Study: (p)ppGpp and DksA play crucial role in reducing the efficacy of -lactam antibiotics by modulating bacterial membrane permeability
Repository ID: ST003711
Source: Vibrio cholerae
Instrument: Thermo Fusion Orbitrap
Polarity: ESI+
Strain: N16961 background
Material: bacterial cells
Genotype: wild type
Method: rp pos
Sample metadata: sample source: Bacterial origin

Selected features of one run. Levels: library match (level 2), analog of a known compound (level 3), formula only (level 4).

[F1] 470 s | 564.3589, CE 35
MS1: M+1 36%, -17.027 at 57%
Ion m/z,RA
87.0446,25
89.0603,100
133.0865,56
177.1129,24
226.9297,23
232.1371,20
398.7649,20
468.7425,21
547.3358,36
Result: dodecaethylene glycol, OCCOCCOCCOCCOCCOCCOCCOCCOCCOCCOCCOCCO; C24H50O13, [M+NH4]+. No standard was run. Class: Organooxygen compounds.
Structure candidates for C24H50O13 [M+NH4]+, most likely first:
dodecaethylene glycol, OCCOCCOCCOCCOCCOCCOCCOCCOCCOCCOCCOCCO (0.93)
none of these (0.07)
Peaks:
87.0446 C4H7O2+
89.0603 C4H9O2+ (piece *CCOCCO)
133.0865 C6H13O3+ (piece *CCOCCOCCO)
177.1129 C8H17O4+ (piece *CCOCCOCCOCCO)
547.3358 C24H51O13+ loss of NH3

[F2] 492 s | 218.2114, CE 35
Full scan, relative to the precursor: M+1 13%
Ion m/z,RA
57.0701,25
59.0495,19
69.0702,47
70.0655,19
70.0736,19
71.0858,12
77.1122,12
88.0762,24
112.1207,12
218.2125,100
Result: Composition C12H28NO2+; not identified further.
Structure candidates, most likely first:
2-[2-hydroxyethyl(octyl)amino]ethanol, CCCCCCCCN(CCO)CCO as [M+H]+ (0.09)
Dodecanoic acid, CCCCCCCCCCCC(=O)O as [M+NH4]+ (0.06)
none of these (0.85)
Peaks:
57.0701 C4H9+
59.0495 C3H7O+
69.0702 C5H9+
70.0655 C4H8N+
71.0858 C5H11+
88.0762 C4H10NO+
218.2125 C12H28NO2+ precursor

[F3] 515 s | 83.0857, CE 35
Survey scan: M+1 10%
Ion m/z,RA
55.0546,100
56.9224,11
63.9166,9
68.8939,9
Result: Composition C6H11+; not identified further.
Peaks:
55.0546 C4H7+ loss of C2H4

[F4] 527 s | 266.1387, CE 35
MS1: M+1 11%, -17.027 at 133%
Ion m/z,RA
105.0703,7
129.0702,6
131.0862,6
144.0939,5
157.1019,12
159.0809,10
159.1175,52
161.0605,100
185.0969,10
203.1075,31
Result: Likely formula C14H16O4 ([M+NH4]+, ion C14H20NO4+).
Peaks:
105.0703 C8H9+
129.0702 C10H9+
131.0862 C10H11+
157.1019 C12H13+
159.0809 C11H11O+
159.1175 C12H15+
161.0605 C10H9O2+
185.0969 C13H13O+ loss of CH7NO3
203.1075 C13H15O2+ loss of CH5NO2

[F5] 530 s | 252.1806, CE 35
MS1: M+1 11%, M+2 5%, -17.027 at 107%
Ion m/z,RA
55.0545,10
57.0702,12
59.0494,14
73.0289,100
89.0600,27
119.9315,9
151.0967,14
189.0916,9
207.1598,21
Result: Composition C11H26NO5+; not identified further. Class: Carboxylic acids and derivatives.
Peaks:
55.0545 C4H7+
57.0702 C4H9+
59.0494 C3H7O+
73.0289 C3H5O2+
89.0600 C4H9O2+
151.0967 C6H15O4+
207.1598 C10H23O4+ loss of CH3NO

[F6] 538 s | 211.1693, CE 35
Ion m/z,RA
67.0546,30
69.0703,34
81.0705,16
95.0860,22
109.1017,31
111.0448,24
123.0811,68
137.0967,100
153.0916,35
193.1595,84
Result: Likely formula C13H22O2 ([M+H]+, ion C13H23O2+).
Peaks:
67.0546 C5H7+
69.0703 C5H9+
81.0705 C6H9+
95.0860 C7H11+
109.1017 C8H13+
111.0448 C6H7O2+
123.0811 C8H11O+ loss of C5H12O
137.0967 C9H13O+ loss of C4H10O
153.0916 C9H13O2+ loss of C4H10
193.1595 C13H21O+ loss of H2O

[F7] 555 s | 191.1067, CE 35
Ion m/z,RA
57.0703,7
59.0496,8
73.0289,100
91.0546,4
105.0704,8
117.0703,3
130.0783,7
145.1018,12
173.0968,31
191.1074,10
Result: Composition C12H15O2+; not identified further.
Peaks:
57.0703 C4H9+
59.0496 C3H7O+
73.0289 C3H5O2+
105.0704 C8H9+ loss of C4H6O2
145.1018 C11H13+ loss of CH2O2
173.0968 C12H13O+ loss of H2O
191.1074 C12H15O2+ precursor

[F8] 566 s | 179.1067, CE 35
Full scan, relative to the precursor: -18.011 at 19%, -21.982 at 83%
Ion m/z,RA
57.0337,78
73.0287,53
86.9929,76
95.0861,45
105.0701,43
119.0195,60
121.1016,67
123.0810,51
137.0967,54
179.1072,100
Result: Composition C11H15O2+; not identified further.
Structure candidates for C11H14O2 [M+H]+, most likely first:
Ethyl 3-phenylpropionate, CCOC(=O)CCc1ccccc1 (0.06)
1-phenylethyl propionate, CCC(=O)OC(C)c1ccccc1 (0.04)
none of these (0.90)
Peaks:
57.0337 C3H5O+
73.0287 C3H5O2+
95.0861 C7H11+ loss of C4H4O2
105.0701 C8H9+ loss of C3H6O2
121.1016 C9H13+ loss of C2H2O2
123.0810 C8H11O+ loss of C3H4O
137.0967 C9H13O+ loss of C2H2O
179.1072 C11H15O2+ precursor

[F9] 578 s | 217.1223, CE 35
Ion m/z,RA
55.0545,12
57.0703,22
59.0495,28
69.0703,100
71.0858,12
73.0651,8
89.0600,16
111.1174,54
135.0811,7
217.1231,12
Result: Composition C14H17O2+; not identified further.
Peaks:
55.0545 C4H7+
57.0703 C4H9+
59.0495 C3H7O+
69.0703 C5H9+
71.0858 C5H11+
73.0651 C4H9O+
135.0811 C9H11O+ loss of C5H6O
217.1231 C14H17O2+ precursor

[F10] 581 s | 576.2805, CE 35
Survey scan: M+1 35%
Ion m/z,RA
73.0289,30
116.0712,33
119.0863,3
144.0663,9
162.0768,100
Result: Level 4: C30H42NO10+.
Peaks:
73.0289 C3H5O2+
162.0768 C6H12NO4+

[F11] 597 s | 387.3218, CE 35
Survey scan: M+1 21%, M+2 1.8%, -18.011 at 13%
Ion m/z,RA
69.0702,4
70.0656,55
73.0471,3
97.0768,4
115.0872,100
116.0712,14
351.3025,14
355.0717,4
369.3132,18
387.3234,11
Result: Tentative: 3-hydroxyhexadecanoyl ornithine (C21H42N2O4, [M+H]+), CCCCCCCCCCCCCC(O)CC(=O)NC(CCCN)C(=O)O, or a close isomer. Chain, branch and double-bond positions are not determined.
Peaks:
69.0702 C5H9+
70.0656 C4H8N+
115.0872 C5H11N2O+
116.0712 C5H10NO2+
351.3025 C21H39N2O2+ loss of 2 H2O
369.3132 C21H41N2O3+ loss of H2O
387.3234 C21H43N2O4+ precursor

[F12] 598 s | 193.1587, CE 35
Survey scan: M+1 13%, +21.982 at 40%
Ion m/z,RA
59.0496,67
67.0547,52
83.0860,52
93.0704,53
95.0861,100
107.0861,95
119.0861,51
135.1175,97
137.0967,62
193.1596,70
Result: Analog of b-Caryophyllene oxide (C=C1CCC2OC2(C)CCC2C1CC2(C)C); mass difference -28.0313, -C2H4. (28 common, 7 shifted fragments) So [M+H]+ of C13H20O. Treat the relationship as a lead only.
Peaks:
59.0496 C3H7O+
67.0547 C5H7+
83.0860 C6H11+
93.0704 C7H9+
95.0861 C7H11+ loss of C6H10O
107.0861 C8H11+ loss of C5H10O
119.0861 C9H11+ loss of C4H10O
135.1175 C10H15+ loss of C3H6O
137.0967 C9H13O+ loss of C4H8
193.1596 C13H21O+ precursor

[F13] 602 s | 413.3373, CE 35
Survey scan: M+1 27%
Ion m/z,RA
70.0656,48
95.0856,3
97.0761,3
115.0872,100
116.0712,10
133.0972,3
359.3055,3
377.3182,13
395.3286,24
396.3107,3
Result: Likely formula C23H44N2O4 ([M+H]+, ion C23H45N2O4+).
Peaks:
70.0656 C4H8N+
115.0872 C5H11N2O+
116.0712 C5H10NO2+
377.3182 C23H41N2O2+ loss of 2 H2O
395.3286 C23H43N2O3+ loss of H2O

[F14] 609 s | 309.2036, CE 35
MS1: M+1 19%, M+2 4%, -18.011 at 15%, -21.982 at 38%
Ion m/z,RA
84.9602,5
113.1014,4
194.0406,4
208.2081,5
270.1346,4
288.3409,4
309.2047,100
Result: No annotation.

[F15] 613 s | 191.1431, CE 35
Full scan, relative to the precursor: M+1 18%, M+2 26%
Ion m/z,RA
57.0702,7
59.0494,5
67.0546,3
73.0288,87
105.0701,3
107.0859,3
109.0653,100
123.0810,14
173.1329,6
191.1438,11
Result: Composition C13H19O+; not identified further.
Peaks:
57.0702 C4H9+
59.0494 C3H7O+
109.0653 C7H9O+ loss of C6H10
123.0810 C8H11O+ loss of C5H8
173.1329 C13H17+ loss of H2O
191.1438 C13H19O+ precursor

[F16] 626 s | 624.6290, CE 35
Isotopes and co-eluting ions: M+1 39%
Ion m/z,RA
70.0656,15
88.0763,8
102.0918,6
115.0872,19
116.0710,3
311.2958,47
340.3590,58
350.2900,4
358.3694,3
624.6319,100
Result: Composition C40H82NO3+; not identified further.
Peaks:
311.2958 C20H39O2+
340.3590 C22H46NO+
358.3694 C22H48NO2+
624.6319 C40H82NO3+ precursor

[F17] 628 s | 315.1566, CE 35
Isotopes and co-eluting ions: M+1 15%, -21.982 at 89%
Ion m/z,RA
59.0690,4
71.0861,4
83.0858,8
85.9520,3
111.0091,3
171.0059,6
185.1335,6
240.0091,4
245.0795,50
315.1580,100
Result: Likely formula C17H24O4 ([M+Na]+, ion C17H24NaO4+). Class: Benzene and substituted derivatives.
Peaks:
71.0861 C5H11+
83.0858 C6H11+
111.0091 C5H3O3+
185.1335 C14H17+
245.0795 C12H14NaO4+ loss of C5H10
315.1580 C17H24NaO4+ precursor

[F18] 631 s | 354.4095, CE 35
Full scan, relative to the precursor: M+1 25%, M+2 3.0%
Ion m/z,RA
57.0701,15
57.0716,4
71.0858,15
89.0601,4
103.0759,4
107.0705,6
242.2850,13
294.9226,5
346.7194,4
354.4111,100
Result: Composition C24H52N+; not identified further. Class: Organonitrogen compounds.
Peaks:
57.0701 C4H9+
71.0858 C5H11+
242.2850 C16H36N+
354.4111 C24H52N+ precursor

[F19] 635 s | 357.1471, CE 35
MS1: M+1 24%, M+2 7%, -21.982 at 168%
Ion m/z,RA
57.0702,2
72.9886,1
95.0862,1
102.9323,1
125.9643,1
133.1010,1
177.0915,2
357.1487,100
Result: Composition C24H21O3+; not identified further. Possibly formed in the source.
Peaks:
57.0702 C4H9+
95.0862 C7H11+
133.1010 C10H13+
177.0915 C11H13O2+
357.1487 C24H21O3+ precursor

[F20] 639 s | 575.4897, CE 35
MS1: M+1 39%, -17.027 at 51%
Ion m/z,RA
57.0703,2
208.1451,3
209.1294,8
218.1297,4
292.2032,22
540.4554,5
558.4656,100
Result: Composition C34H63N4O3+; not identified further.
Peaks:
209.1294 C11H17N2O2+
218.1297 C12H16N3O+
292.2032 C16H26N3O2+
540.4554 C34H58N3O2+ loss of H2O + NH3
558.4656 C34H60N3O3+ loss of NH3

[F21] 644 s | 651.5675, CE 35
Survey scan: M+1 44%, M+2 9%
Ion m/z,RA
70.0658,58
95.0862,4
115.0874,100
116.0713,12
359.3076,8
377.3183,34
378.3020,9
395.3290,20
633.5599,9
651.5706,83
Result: Likely formula C39H74N2O5 ([M+H]+, ion C39H75N2O5+).
Structure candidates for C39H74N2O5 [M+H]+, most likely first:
CCCCCCC=CCCCCCCCC(CC(=O)NC(CCCN)C(=O)O)OC(=O)CCCCCCCCCCCCCCC (in silico) (0.13)
CCCCCCCCC=CC(CCCCCCC(=O)NC(CCCN)C(=O)O)OC(=O)CCCCCCCCCCCCCCC (0.06)
none of these (0.81)
Peaks:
70.0658 C4H8N+
95.0862 C7H11+
115.0874 C5H11N2O+
116.0713 C5H10NO2+
377.3183 C23H41N2O2+
378.3020 C23H40NO3+
395.3290 C23H43N2O3+
633.5599 C39H73N2O4+ loss of H2O
651.5706 C39H75N2O5+ precursor

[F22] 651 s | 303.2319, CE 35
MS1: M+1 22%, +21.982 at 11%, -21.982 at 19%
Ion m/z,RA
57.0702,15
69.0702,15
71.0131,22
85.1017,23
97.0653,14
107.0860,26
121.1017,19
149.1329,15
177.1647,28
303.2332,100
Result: Composition C20H31O2+; not identified further. Class: Prenol lipids.
Peaks:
57.0702 C4H9+
69.0702 C5H9+
71.0131 C3H3O2+
85.1017 C6H13+
97.0653 C6H9O+
107.0860 C8H11+
121.1017 C9H13+
149.1329 C11H17+
177.1647 C13H21+
303.2332 C20H31O2+ precursor

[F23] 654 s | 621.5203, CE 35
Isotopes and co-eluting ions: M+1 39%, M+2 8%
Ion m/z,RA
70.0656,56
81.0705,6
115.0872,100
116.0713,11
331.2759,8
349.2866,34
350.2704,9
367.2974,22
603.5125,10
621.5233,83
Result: Likely formula C37H68N2O5 ([M+H]+, ion C37H69N2O5+).
Structure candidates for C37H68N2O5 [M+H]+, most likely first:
CCCCCCC=CCCCCCCCC(=O)OC(C=CCCCCCC)CCCCCCC(=O)NC(CCCN)C(=O)O (0.49)
none of these (0.51)
Peaks:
70.0656 C4H8N+
81.0705 C6H9+
115.0872 C5H11N2O+
116.0713 C5H10NO2+
331.2759 C21H35N2O+
349.2866 C21H37N2O2+
350.2704 C21H36NO3+
367.2974 C21H39N2O3+
603.5125 C37H67N2O4+ loss of H2O
621.5233 C37H69N2O5+ precursor

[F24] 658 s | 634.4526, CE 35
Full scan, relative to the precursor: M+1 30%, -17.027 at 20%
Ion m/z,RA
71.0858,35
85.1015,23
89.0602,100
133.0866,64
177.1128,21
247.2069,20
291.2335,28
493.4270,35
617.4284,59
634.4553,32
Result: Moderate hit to Nonoxynol-9, C(CCCCCCC)Cc1ccc(OCCOCCOCCOCCOCCOCCOCCOCCOCCO)cc1; C33H60O10 as [M+NH4]+. The formula is firmer than the structure.
Peaks:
71.0858 C5H11+
85.1015 C6H13+
89.0602 C4H9O2+
133.0866 C6H13O3+
177.1128 C8H17O4+
247.2069 C17H27O+
291.2335 C19H31O2+
617.4284 C33H61O10+ loss of NH3
634.4553 C33H64NO10+ precursor

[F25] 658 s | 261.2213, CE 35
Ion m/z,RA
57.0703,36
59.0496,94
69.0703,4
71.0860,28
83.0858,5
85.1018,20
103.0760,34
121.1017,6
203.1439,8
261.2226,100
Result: Composition C18H29O+; not identified further.
Peaks:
57.0703 C4H9+
59.0496 C3H7O+
69.0703 C5H9+
71.0860 C5H11+
83.0858 C6H11+
85.1018 C6H13+
121.1017 C9H13+
203.1439 C14H19O+ loss of C4H10
261.2226 C18H29O+ precursor

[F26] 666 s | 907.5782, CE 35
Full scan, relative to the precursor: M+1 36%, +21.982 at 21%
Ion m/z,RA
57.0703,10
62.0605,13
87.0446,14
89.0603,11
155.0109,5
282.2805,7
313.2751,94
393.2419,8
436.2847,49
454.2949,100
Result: Composition C42H89N2O14P2+; not identified further. Class: Glycerophospholipids.
Peaks:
57.0703 C4H9+
62.0605 C2H8NO+
87.0446 C4H7O2+
89.0603 C4H9O2+
155.0109 C3H8O5P+
282.2805 C18H36NO+
313.2751 C19H37O3+
436.2847 C21H43NO6P+
454.2949 C21H45NO7P+

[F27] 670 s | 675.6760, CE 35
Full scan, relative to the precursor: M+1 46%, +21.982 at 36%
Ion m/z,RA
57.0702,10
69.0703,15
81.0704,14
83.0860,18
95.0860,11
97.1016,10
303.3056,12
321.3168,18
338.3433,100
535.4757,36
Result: Composition C44H87N2O2+; not identified further. Class: Fatty Acyls.
Peaks:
57.0702 C4H9+
69.0703 C5H9+
81.0704 C6H9+
83.0860 C6H11+
95.0860 C7H11+
97.1016 C7H13+
303.3056 C22H39+
321.3168 C22H41O+
338.3433 C22H44NO+

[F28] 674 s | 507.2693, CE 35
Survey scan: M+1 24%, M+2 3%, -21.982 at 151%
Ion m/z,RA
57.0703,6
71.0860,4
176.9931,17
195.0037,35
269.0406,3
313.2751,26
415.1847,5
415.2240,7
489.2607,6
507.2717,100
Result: [M+Na]+ of LPG 16:0, C22H45O9P.
Peaks:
57.0703 C4H9+
71.0860 C5H11+
176.9931 C3H7NaO5P+
195.0037 C3H9NaO6P+
313.2751 C19H37O3+
415.2240 C19H37NaO6P+ loss of C3H8O3
489.2607 C22H43NaO8P+ loss of H2O
507.2717 C22H45NaO9P+ precursor

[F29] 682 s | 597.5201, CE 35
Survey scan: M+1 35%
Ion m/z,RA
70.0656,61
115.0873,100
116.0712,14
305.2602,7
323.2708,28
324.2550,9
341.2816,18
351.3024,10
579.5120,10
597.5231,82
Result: Likely formula C35H68N2O5 ([M+H]+, ion C35H69N2O5+). Class: Carboxylic acids and derivatives.
Structure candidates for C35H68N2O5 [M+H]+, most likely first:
CCCCCCCCCCCCCCCC(=O)OC(CCCCCCCCCCC)CC(=O)NC(CCCN)C(=O)O (in silico) (0.17)
CCCCCCCCCCCCCCCC(=O)OC(CCCCCC)CCCCCCC(=O)NC(CCCN)C(=O)O (0.13)
none of these (0.70)
Peaks:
70.0656 C4H8N+
115.0873 C5H11N2O+
116.0712 C5H10NO2+
305.2602 C19H33N2O+
323.2708 C19H35N2O2+
324.2550 C19H34NO3+
341.2816 C19H37N2O3+
351.3024 C21H39N2O2+
579.5120 C35H67N2O4+ loss of H2O
597.5231 C35H69N2O5+ precursor

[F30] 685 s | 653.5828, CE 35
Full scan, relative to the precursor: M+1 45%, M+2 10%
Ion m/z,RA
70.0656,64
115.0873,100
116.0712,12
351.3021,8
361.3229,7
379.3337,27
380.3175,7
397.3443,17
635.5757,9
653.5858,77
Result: Likely formula C39H76N2O5 ([M+H]+, ion C39H77N2O5+). Class: Carboxylic acids and derivatives.
Structure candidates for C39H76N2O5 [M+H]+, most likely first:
CCCCCCCCCCCCCCCC(=O)OC(CCCCCCCCCCCCCCC)CC(=O)NC(CCCN)C(=O)O (0.45)
none of these (0.55)
Peaks:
70.0656 C4H8N+
115.0873 C5H11N2O+
116.0712 C5H10NO2+
351.3021 C21H39N2O2+
379.3337 C23H43N2O2+
380.3175 C23H42NO3+
397.3443 C23H45N2O3+
635.5757 C39H75N2O4+ loss of H2O
653.5858 C39H77N2O5+ precursor

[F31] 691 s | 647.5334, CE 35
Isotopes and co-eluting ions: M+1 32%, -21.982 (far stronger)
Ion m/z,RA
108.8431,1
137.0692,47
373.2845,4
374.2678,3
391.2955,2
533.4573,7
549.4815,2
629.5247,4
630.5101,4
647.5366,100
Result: Likely formula C37H72N2O5 ([M+Na]+, ion C37H72N2NaO5+).
Structure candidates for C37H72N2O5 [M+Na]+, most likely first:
Ornithine-containing lipid, CC(C)CCCCCCCCCCCC(=O)OC(CCCCCCCCCCCC(C)C)CC(=O)NC(CCCN)C(=O)O (0.30)
NAOrn 15:0/17:0, CCCCCCCCCCCCCCC(=O)OC(CCCCCCCC)CCCCCCCC(=O)NC(CCCN)C(=O)O (0.04)
none of these (0.66)
Peaks:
137.0692 C5H10N2NaO+
373.2845 C21H38N2NaO2+
374.2678 C21H37NNaO3+
391.2955 C21H40N2NaO3+
629.5247 C37H70N2NaO4+ loss of H2O
630.5101 C37H69NNaO5+ loss of NH3
647.5366 C37H72N2NaO5+ precursor

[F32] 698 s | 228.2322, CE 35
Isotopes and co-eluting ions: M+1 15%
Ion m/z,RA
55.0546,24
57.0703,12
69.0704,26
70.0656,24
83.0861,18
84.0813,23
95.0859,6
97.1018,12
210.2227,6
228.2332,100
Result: Likely formula C14H29NO ([M+H]+, ion C14H30NO+).
Peaks:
55.0546 C4H7+
57.0703 C4H9+
69.0704 C5H9+
70.0656 C4H8N+
83.0861 C6H11+
84.0813 C5H10N+
95.0859 C7H11+
97.1018 C7H13+
210.2227 C14H28N+ loss of H2O
228.2332 C14H30NO+ precursor

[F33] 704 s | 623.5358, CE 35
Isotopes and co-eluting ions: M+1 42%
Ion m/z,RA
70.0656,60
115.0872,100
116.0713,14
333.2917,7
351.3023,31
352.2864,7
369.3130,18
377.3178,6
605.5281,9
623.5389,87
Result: Likely formula C37H70N2O5 ([M+H]+, ion C37H71N2O5+). Class: Carboxylic acids and derivatives.
Structure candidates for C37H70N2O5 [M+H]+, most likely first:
CCCCCCC=CCCCCCCCC(=O)OC(CCCCCCCCCCCCC)CC(=O)NC(CCCN)C(=O)O (in silico) (0.12)
CCCCCCC=CCCCCCCCC(=O)OC(CCCCCCCC)CCCCCCC(=O)NC(CCCN)C(=O)O (0.10)
CCCCCCC=CCCCCCCCC(=O)OC(CCCCCCC)CCCCCCCC(=O)NC(CCCN)C(=O)O (in silico) (0.03)
none of these (0.75)
Peaks:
70.0656 C4H8N+
115.0872 C5H11N2O+
116.0713 C5H10NO2+
333.2917 C21H37N2O+
351.3023 C21H39N2O2+
352.2864 C21H38NO3+
369.3130 C21H41N2O3+
377.3178 C23H41N2O2+
605.5281 C37H69N2O4+ loss of H2O
623.5389 C37H71N2O5+ precursor
